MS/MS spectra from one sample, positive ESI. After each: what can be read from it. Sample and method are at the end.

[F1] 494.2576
126.0221 : 39 "C2H8NO3S+" | 143.0850 : 6 "C11H11+" | 155.0851 : 14 "C12H11+" | 157.1017 : 7 "C12H13+" | 171.1165 : 6 "C13H15+" | 173.0962 : 13 "C12H13O+" | 183.1161 : 9 "C14H15+" | 195.1172 : 7 "C15H15+" | 197.1324 : 13 "C15H17+" | 199.1491 : 10 "C15H19+" | 208.0638 : 13 "C7H14NO4S+" | 209.1325 : 100 "C16H17+" | 210.1356 : 20 | 211.1479 : 9 "C16H19+" | 215.1417 : 7 | 225.1290 : 6 | 227.1437 : 18 "C16H19O+" | 275.1808 : 7 | 293.1898 : 7 | 315.2108 : 8 "C24H27+" | 333.2210 : 42 "C24H29O+" | 334.2230 : 11 | 335.2346 : 7 | 351.2326 : 28 "C24H31O2+" | 352.2353 : 8 | 458.2349 : 6 "C26H36NO4S+ (2 H2O lost)" | 476.2448 : 23 | 477.2497 : 7
What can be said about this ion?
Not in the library, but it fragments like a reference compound (CC(CCC(=O)NCCS(=O)(=O)O)C1CCC2C3C=CC4CC(=O)CCC4(C)C3CC(O)C12C) offset by -2.0157 = -H2. So [M+H]+ of C26H39NO6S. Treat the relationship as a lead only. tR 4.6 min.

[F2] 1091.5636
97.0288 : 6 "C5H5O2+" | 141.0182 : 19 "C6H5O4+" | 145.0498 : 13 "C6H9O4+" | 159.0281 : 5 "C6H7O5+" | 163.0604 : 24 "C6H11O5+" | 177.0397 : 13 "C6H9O6+" | 201.1627 : 7 | 203.1777 : 12 | 207.1792 : 6 | 217.1985 : 7 | 219.1732 : 5 | 247.2012 : 4 | 321.0812 : 5 "C12H17O10+" | 325.1131 : 6 "C12H21O10+" | 365.3174 : 6 | 405.3535 : 23 | 406.3535 : 6 | 423.3630 : 100 "C30H47O+" | 424.3660 : 30 | 441.3736 : 22 "C30H49O2+" | 442.3785 : 5 | 555.4056 : 13 | 573.4163 : 15 | 574.4256 : 4 | 581.3900 : 6 | 582.3723 : 6 | 599.3954 : 19 | 600.4017 : 5
Annotation?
Ion C53H87O23+, likely [M+H]+ of C53H86O23; structure open. tR 4.6 min.
Candidates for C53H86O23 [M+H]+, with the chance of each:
- CC1(C)CC(OC2OCC(O)C(O)C2O)C2(C)CCC3(C)C(=CCC4C5(C)CCC(OC6OC(C(=O)O)C(O)C(O)C6OC6OC(CO)C(O)C(O)C6OC6OC(CO)C(O)C(O)C6O)C(C)(CO)C5CCC43C)C2C1 (in silico) 9%
- CC1(C)CC2C3=CCC4C5(C)CCC(OC6OC(C(=O)O)C(O)C(O)C6OC6OC(CO)C(O)C(O)C6OC6OC(CO)C(O)C(O)C6O)C(C)(CO)C5CCC4(C)C3(C)CCC2(C)CC1OC1OCC(O)C(O)C1O 8%
- none of these 83%

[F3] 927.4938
115.0398 : 9 "C5H7O3+" | 129.0543 : 7 "C6H9O3+" | 141.0175 : 25 "C6H5O4+" | 147.0654 : 11 "C6H11O4+" | 159.0294 : 12 "C6H7O5+" | 189.1639 : 10 "C14H21+" | 191.1812 : 10 | 193.1579 : 6 "C13H21O+" | 203.1449 : 9 | 219.1729 : 9 | 225.0752 : 7 "C11H13O5+" | 231.1720 : 10 | 261.1856 : 20 "C17H25O2+" | 289.2201 : 9 | 299.1376 : 19 | 412.2831 : 14 "C23H40O6+•" | 419.3297 : 22 | 420.3312 : 8 | 430.2971 : 8 | 437.3423 : 100 "C30H45O2+" | 438.3448 : 38 | 439.3519 : 13 | 455.3510 : 85 "C30H47O3+" | 456.3568 : 21 | 475.1721 : 10 | 476.1730 : 9 | 595.3689 : 6 "C29H55O12+" | 613.3748 : 16 "C36H53O8+"
Best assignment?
Ion C47H75O18+, likely [M+H]+ of C47H74O18; structure open. tR 4.9 min.

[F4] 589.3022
122.0599 : 6 "C7H8NO+" | 164.0687 : 5 | 180.1017 : 100 "C10H14NO2+" | 181.1054 : 10 | 301.1550 : 78 "C17H21N2O3+" | 302.1590 : 14 | 343.1667 : 28 | 344.1721 : 12 | 466.2332 : 13 "C26H32N3O5+" | 467.2349 : 4
Annotation?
Ion C33H41N4O6+, likely [M+H]+ of C33H40N4O6; structure open. Class: Tetrapyrroles and derivatives. tR 5.5 min.
Candidates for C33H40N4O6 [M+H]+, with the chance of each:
- C=CC1=C(C)C(Cc2[nH]c(Cc3[nH]c(CC4NC(=O)C(C)=C4C=C)c(C)c3CCC(=O)O)c(CCC(=O)O)c2C)NC1=O 40%
- C=CC1=C(C)C(Cc2[nH]c(Cc3[nH]c(CC4NC(=O)C(C=C)=C4C)c(C)c3CCC(=O)O)c(CCC(=O)O)c2C)NC1=O (in silico) 3%
- none of these 57%

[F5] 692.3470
126.0219 : 8 "C2H8NO3S+" | 159.1182 : 3 | 177.0549 : 33 "C10H9O3+" | 178.0581 : 4 | 199.1496 : 6 | 208.0662 : 14 | 209.1311 : 8 | 213.1635 : 8 "C16H21+" | 227.1422 : 20 "C16H19O+" | 227.1800 : 4 | 241.1939 : 5 | 243.1727 : 3 | 293.2265 : 4 | 309.2545 : 3 | 319.2434 : 18 | 320.2452 : 5 | 337.2525 : 51 "C24H33O+" | 338.2556 : 12 | 352.1565 : 4 | 462.2682 : 100 "C26H40NO4S+" | 463.2670 : 36 "C30H39O2S+" | 464.2683 : 7 | 631.3198 : 6
What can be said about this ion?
Ion C36H54NO10S+, likely [M+H]+ of C36H53NO10S; structure open. Class: Steroids and steroid derivatives. tR 5.8 min.
Candidates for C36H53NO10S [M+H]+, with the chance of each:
- COc1cc(C=CC(=O)OC2CCC3(C)C(C2)CC(O)C2C3CC(O)C3(C)C(C(C)CCC(=O)NCCS(=O)(=O)O)CCC23)ccc1O (in silico) 17%
- none of these 83%

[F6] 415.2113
85.0288 : 8 "C4H5O2+" | 91.0546 : 6 "C7H7+" | 95.0870 : 6 | 97.0646 : 5 "C6H9O+" | 107.0851 : 12 "C8H11+" | 109.1008 : 6 "C8H13+" | 119.0856 : 100 "C9H11+" | 120.0883 : 8 | 121.0990 : 4 | 135.0801 : 16 "C9H11O+" | 144.0990 : 3 | 145.1055 : 3 | 147.1176 : 4 "C11H15+" | 149.0954 : 7 "C10H13O+" | 159.1155 : 6 | 173.1329 : 4 | 175.1101 : 4 | 177.1280 : 16 "C12H17O+" | 229.1583 : 6 "C16H21O+" | 381.3159 : 10 | 399.3255 : 11
What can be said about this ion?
Ion formula C24H31O6+; adduct and structure open. tR 6.0 min.
Candidates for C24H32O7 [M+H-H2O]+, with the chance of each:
- COCC(Cc1ccc(OC)c(OC)c1)C(COC)Cc1cc(OC)c2c(c1)OCO2 30%
- none of these 70%

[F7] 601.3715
151.0763 : 14 "C9H11O2+" | 165.0909 : 100 "C10H13O2+" | 175.0753 : 7 "C11H11O2+" | 177.0895 : 10 "C9H14NaO2+" | 191.1074 : 5 "C12H15O2+" | 205.1233 : 5 "C13H17O2+" | 426.3468 : 4 | 427.3551 : 28 "C27H48NaO2+" | 428.3611 : 4 | 577.3416 : 4 | 595.3455 : 4 | 601.3712 : 56 "precursor"
Identity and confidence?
Ion C33H54NaO8+, likely [M+Na]+ of C33H54O8; structure open. This ion alone may not settle the call. tR 6.0 min.

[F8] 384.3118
69.0709 : 5 | 83.0865 : 9 "C6H11+" | 85.0281 : 100 "C4H5O2+" | 95.0840 : 6 | 97.1020 : 7 "C7H13+" | 109.1004 : 12 "C8H13+" | 121.1017 : 9 "C9H13+" | 144.1003 : 11 | 145.0989 : 10 | 146.1075 : 6 | 151.1449 : 6 | 171.1163 : 6 "C13H15+" | 253.1896 : 7 | 254.1974 : 5 | 325.2363 : 12 | 326.2453 : 5 | 327.2522 : 33 "C19H35O4+ (C3H7N lost)" | 365.3188 : 16 | 384.3098 : 29 "precursor"
Annotation?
[M]+ of CAR 15:1, C22H42NO4. tR 6.3 min.

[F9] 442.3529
85.0290 : 47 "C4H5O2+" | 95.0854 : 11 "C7H11+" | 97.0998 : 7 | 107.0854 : 6 "C8H11+" | 109.1028 : 8 | 119.0859 : 12 "C9H11+" | 121.1018 : 13 "C9H13+" | 133.1003 : 8 "C10H13+" | 135.1166 : 16 "C10H15+" | 144.1011 : 10 "C7H14NO2+" | 145.0486 : 10 | 147.1168 : 8 "C11H15+" | 161.1326 : 11 "C12H17+" | 163.1464 : 11 | 175.1470 : 6 | 177.1652 : 8 | 189.1636 : 24 "C14H21+" | 191.1792 : 25 "C14H23+" | 192.1831 : 6 | 203.1795 : 73 "C15H23+" | 204.1842 : 19 | 205.1917 : 7 | 221.1885 : 7 | 239.2365 : 5 "C16H31O+" | 249.1819 : 13 | 364.3289 : 6 | 440.3290 : 7 | 442.3519 : 100 "precursor"
Identity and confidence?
[M+H]+ of CAR 18:1;O, C25H47NO5 (rule-based lipid annotation). tR 6.4 min.

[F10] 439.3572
85.0287 : 39 "C4H5O2+" | 95.0870 : 9 | 107.0858 : 11 "C8H11+" | 109.1007 : 14 "C8H13+" | 119.0861 : 9 "C9H11+" | 121.1015 : 14 "C9H13+" | 133.1014 : 14 "C10H13+" | 135.1143 : 11 | 144.1014 : 12 | 145.0505 : 8 | 147.1166 : 15 "C11H15+" | 149.1333 : 10 "C11H17+" | 159.1156 : 7 | 161.1349 : 8 | 163.1481 : 11 "C12H19+" | 167.1068 : 5 "C10H15O2+" | 175.1490 : 11 "C13H19+" | 177.1636 : 8 "C13H21+" | 189.1643 : 35 "C14H21+" | 191.1791 : 44 "C14H23+" | 192.1815 : 8 | 201.1584 : 8 | 203.1799 : 100 "C15H23+" | 204.1849 : 10 | 205.1927 : 7 | 227.1812 : 8 | 249.1858 : 14 "C16H25O2+" | 383.3293 : 8
What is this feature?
Ion formula C30H47O2+; adduct and structure open. Class: Prenol lipids. tR 6.4 min.

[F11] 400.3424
85.0287 : 100 "C4H5O2+" | 86.0328 : 8 | 107.0857 : 5 "C8H11+" | 109.1009 : 11 "C8H13+" | 123.1165 : 6 "C9H15+" | 133.0631 : 8 | 144.1019 : 11 "C7H14NO2+" | 341.2670 : 21 | 342.2684 : 6 | 380.3079 : 7 | 400.3426 : 83 "precursor"
What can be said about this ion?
CAR 16:0, C23H45NO4, [M+H]+; acylcarnitine by its class-specific fragments. tR 6.7 min.

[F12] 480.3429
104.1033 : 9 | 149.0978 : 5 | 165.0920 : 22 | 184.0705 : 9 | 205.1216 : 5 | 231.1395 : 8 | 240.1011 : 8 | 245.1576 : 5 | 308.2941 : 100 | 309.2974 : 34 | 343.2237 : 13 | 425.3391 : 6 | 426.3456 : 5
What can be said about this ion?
Not annotated. tR 6.9 min.

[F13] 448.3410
95.0869 : 6 | 103.0541 : 7 "C8H7+" | 120.0808 : 100 "C8H10N+" | 121.0857 : 11 | 166.0862 : 73 "C9H12NO2+" | 167.0868 : 8 | 168.0954 : 5 | 251.0908 : 4
What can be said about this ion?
Ion formula C27H46NO4+; adduct and structure open. tR 7.4 min.

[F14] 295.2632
69.0695 : 15 "C5H9+" | 79.0544 : 10 "C6H7+" | 81.0703 : 39 "C6H9+" | 83.0861 : 33 "C6H11+" | 91.0541 : 30 "C7H7+" | 93.0704 : 30 "C7H9+" | 95.0854 : 100 "C7H11+" | 97.0648 : 17 "C6H9O+" | 97.1005 : 31 "C7H13+" | 105.0689 : 29 | 107.0850 : 33 "C8H11+" | 109.1009 : 34 "C8H13+" | 111.0793 : 11 | 119.0865 : 37 "C9H11+" | 121.1012 : 33 "C9H13+" | 123.0798 : 10 "C8H11O+" | 123.1160 : 11 "C9H15+" | 133.1009 : 52 "C10H13+" | 135.1163 : 10 "C10H15+" | 147.1169 : 23 "C11H15+" | 149.1342 : 21 | 151.1485 : 10 "C11H19+" | 161.1322 : 33 "C12H17+" | 175.1498 : 17 | 189.1621 : 12 | 203.1826 : 11 | 219.2116 : 11 "C16H27+ (C3H8O2 lost)" | 245.2255 : 22 "C18H29+ (CH6O2 lost)"
Annotation?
Ion formula C19H35O2+; adduct and structure open. tR 7.9 min.

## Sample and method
Organism: Acinonyx jubatus
MS platform: maXis
Study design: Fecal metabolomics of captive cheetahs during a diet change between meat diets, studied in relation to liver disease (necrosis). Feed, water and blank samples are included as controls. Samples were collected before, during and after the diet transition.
Sample metadata: health: healthy; material: feces; treatment: original diet (Special Beef); method: C18 positive ESI maXis
Data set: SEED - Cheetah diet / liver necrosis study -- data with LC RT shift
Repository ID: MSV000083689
